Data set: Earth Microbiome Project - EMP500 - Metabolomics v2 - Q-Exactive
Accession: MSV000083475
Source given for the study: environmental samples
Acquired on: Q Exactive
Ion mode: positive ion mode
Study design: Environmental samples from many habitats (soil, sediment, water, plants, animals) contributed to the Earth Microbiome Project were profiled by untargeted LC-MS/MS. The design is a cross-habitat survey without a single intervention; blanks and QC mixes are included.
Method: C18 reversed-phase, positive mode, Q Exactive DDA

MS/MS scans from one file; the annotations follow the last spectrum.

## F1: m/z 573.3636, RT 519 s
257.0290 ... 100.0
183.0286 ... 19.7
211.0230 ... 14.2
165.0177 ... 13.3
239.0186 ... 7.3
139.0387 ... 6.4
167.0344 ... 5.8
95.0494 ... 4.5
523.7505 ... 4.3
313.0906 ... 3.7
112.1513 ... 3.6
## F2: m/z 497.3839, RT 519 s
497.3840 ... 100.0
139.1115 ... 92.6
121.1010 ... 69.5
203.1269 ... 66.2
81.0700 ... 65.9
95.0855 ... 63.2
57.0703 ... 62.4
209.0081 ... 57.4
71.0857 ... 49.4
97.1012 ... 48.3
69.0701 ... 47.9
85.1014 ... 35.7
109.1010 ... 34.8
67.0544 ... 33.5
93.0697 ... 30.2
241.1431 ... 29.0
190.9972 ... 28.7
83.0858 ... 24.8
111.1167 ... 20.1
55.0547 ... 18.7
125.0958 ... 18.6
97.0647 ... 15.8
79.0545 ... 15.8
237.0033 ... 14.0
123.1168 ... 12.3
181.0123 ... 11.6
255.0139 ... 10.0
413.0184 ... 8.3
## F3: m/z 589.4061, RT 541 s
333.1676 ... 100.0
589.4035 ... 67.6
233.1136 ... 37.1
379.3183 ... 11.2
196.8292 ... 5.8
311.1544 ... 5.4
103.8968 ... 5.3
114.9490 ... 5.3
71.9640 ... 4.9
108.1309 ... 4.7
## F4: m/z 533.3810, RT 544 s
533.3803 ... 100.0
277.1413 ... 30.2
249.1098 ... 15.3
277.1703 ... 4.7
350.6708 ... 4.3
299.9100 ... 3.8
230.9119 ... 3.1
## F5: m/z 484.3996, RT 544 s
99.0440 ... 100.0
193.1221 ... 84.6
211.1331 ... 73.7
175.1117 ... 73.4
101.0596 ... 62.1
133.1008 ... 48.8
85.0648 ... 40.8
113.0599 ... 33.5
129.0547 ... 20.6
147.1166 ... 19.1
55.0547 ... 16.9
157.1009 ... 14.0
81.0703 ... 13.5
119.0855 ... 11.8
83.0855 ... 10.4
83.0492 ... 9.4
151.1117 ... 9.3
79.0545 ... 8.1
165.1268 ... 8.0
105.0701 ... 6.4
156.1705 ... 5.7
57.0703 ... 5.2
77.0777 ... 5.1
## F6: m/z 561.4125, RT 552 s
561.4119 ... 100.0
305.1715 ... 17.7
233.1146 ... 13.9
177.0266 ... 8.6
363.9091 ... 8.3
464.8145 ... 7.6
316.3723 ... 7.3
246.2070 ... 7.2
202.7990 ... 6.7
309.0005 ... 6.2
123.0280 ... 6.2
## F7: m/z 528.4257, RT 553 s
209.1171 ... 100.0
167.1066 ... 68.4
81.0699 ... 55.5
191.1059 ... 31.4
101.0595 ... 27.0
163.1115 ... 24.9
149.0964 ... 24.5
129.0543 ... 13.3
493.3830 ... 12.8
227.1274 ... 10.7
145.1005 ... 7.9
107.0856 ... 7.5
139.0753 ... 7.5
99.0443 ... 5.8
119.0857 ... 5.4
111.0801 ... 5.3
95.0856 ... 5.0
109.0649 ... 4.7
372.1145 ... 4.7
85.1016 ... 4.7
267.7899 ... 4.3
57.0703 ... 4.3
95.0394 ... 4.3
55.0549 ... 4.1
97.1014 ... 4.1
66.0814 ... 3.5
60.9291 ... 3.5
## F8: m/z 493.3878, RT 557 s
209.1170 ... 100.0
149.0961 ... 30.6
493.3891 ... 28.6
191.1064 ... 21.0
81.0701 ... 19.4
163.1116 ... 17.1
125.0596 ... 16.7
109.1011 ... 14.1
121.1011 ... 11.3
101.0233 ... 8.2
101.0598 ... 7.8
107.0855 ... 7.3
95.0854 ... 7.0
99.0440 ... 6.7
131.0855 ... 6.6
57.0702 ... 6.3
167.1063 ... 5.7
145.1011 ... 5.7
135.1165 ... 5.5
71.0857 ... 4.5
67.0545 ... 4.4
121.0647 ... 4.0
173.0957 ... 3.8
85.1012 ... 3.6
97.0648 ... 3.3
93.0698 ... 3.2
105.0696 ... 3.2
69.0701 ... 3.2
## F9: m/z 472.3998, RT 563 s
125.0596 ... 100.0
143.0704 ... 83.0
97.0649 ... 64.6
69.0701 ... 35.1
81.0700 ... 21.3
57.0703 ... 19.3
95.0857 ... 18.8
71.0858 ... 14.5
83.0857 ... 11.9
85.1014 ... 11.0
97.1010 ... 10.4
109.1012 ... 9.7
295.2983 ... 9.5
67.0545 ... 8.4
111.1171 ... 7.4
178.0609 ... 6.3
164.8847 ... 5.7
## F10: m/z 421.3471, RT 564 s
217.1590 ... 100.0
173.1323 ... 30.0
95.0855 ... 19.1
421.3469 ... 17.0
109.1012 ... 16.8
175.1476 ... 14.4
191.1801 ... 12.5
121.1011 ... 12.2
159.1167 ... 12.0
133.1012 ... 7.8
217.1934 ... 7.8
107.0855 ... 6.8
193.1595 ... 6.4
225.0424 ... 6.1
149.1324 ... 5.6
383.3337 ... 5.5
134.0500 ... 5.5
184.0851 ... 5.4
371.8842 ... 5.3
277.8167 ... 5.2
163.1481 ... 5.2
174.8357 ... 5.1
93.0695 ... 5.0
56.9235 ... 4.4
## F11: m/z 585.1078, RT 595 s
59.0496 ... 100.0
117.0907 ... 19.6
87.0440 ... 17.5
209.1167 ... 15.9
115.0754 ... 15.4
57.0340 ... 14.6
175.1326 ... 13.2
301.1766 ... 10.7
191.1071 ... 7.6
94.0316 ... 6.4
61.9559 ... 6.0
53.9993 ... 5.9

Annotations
F1 (573.3636): No annotation.
F2 (497.3839): C29H53O6+ fits the precursor and fragments; [M+H]+ of C29H52O6. Structure not assigned.
Fragment ions: 497.3840: precursor | 241.1431: C13H21O4+ | 203.1269: C10H19O4+ | 139.1115: C9H15O+ | 125.0958: C8H13O+ | 123.1168: C9H15+ | 111.1167: C8H15+ | 109.1010: C8H13+ | 97.1012: C7H13+ | 97.0647: C6H9O+ | 95.0855: C7H11+ | 93.0697: C7H9+ | 85.1014: C6H13+ | 83.0858: C6H11+ | 81.0700: C6H9+ | 79.0545: C6H7+ | 71.0857: C5H11+ | 69.0701: C5H9+ | 67.0544: C5H7+ | 57.0703: C4H9+ | 55.0547: C4H7+
F3 (589.4061): No confident match or formula.
F4 (533.3810): Ion C30H54NaO6+, likely [M+Na]+ of C30H54O6; structure open.
Fragment ions: 533.3803: precursor | 277.1413: C14H22NaO4+ | 249.1098: C12H18NaO4+
F5 (484.3996): Ion formula C28H54NO5+; adduct and structure open.
Fragment ions: 211.1331: C12H19O3+ | 193.1221: C12H17O2+ | 175.1117: C12H15O+ | 165.1268: C11H17O+ | 157.1009: C12H13+ | 151.1117: C10H15O+ | 147.1166: C11H15+ | 133.1008: C10H13+ | 129.0547: C6H9O3+ | 119.0855: C9H11+ | 113.0599: C6H9O2+ | 105.0701: C8H9+ | 101.0596: C5H9O2+ | 99.0440: C5H7O2+ | 85.0648: C5H9O+ | 83.0855: C6H11+ | 83.0492: C5H7O+ | 81.0703: C6H9+ | 79.0545: C6H7+ | 57.0703: C4H9+ | 55.0547: C4H7+
F6 (561.4125): Unknown.
F7 (528.4257): Ion formula C30H58NO6+; adduct and structure open.
Fragment ions: 227.1274: C12H19O4+ | 209.1171: C12H17O3+ | 191.1059: C12H15O2+ | 167.1066: C10H15O2+ | 163.1115: C11H15O+ | 149.0964: C10H13O+ | 145.1005: C11H13+ | 139.0753: C8H11O2+ | 129.0543: C6H9O3+ | 119.0857: C9H11+ | 111.0801: C7H11O+ | 109.0649: C7H9O+ | 107.0856: C8H11+ | 101.0595: C5H9O2+ | 99.0443: C5H7O2+ | 97.1014: C7H13+ | 95.0856: C7H11+ | 85.1016: C6H13+ | 81.0699: C6H9+ | 57.0703: C4H9+ | 55.0549: C4H7+
F8 (493.3878): Precursor ion composition C30H53O5+; no structure assigned.
Fragment ions: 493.3891: precursor | 209.1170: C12H17O3+ | 191.1064: C12H15O2+ | 167.1063: C10H15O2+ | 163.1116: C11H15O+ | 149.0961: C10H13O+ | 145.1011: C11H13+ | 135.1165: C10H15+ | 131.0855: C10H11+ | 125.0596: C7H9O2+ | 121.0647: C8H9O+ | 109.1011: C8H13+ | 107.0855: C8H11+ | 101.0598: C5H9O2+ | 101.0233: C4H5O3+ | 99.0440: C5H7O2+ | 95.0854: C7H11+ | 81.0701: C6H9+ | 71.0857: C5H11+ | 67.0545: C5H7+ | 57.0702: C4H9+
F9 (472.3998): Ion formula C27H54NO5+; adduct and structure open. Likely class: Fatty Acyls.
Fragment ions: 295.2983: C20H39O+ | 143.0704: C7H11O3+ | 125.0596: C7H9O2+ | 111.1171: C8H15+ | 109.1012: C8H13+ | 97.1010: C7H13+ | 97.0649: C6H9O+ | 95.0857: C7H11+ | 85.1014: C6H13+ | 83.0857: C6H11+ | 81.0700: C6H9+ | 71.0858: C5H11+ | 69.0701: C5H9+ | 67.0545: C5H7+ | 57.0703: C4H9+
F10 (421.3471): Ion formula C30H45O+; adduct and structure open. Likely class: Prenol lipids.
Fragment ions: 421.3469: precursor | 217.1590: C15H21O+ | 193.1595: C13H21O+ | 191.1801: C14H23+ | 175.1476: C13H19+ | 173.1323: C13H17+ | 163.1481: C12H19+ | 159.1167: C12H15+ | 149.1324: C11H17+ | 133.1012: C10H13+ | 109.1012: C8H13+ | 107.0855: C8H11+ | 95.0855: C7H11+ | 93.0695: C7H9+
F11 (585.1078): Ion C24H25O17+; neutral C24H24O17, RDBE 13; structure open.
Fragment ions: 209.1167: C12H17O3+ | 191.1071: C12H15O2+ | 117.0907: C6H13O2+ | 115.0754: C6H11O2+ | 87.0440: C4H7O2+ | 59.0496: C3H7O+ | 57.0340: C3H5O+
